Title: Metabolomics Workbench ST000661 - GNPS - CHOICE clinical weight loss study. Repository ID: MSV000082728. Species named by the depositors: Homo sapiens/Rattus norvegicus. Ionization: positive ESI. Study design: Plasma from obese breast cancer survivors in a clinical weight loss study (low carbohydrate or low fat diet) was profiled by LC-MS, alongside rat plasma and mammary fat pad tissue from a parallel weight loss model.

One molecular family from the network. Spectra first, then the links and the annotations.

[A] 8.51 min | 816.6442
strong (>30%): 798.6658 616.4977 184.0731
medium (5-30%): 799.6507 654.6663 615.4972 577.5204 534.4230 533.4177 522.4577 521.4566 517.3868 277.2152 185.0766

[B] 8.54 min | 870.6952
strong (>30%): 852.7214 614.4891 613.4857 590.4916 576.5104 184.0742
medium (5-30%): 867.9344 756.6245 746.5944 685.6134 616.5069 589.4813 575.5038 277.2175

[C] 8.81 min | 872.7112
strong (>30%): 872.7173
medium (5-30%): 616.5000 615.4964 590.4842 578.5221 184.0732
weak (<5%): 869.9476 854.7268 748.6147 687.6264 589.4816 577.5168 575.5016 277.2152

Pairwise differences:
C vs B: delta m/z 2.0160, +H2
C vs A: delta m/z 56.0670, +C4H8

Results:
C: phosphatidylcholine; PC 42:1; C50H98NO8P; [M+H]+.
B: Lipid: PC 42:2 (C50H96NO8P, [M+H]+). Only the total of carbons and double bonds is known.
A: Precursor ion composition C46H91NO8P+; no structure assigned.
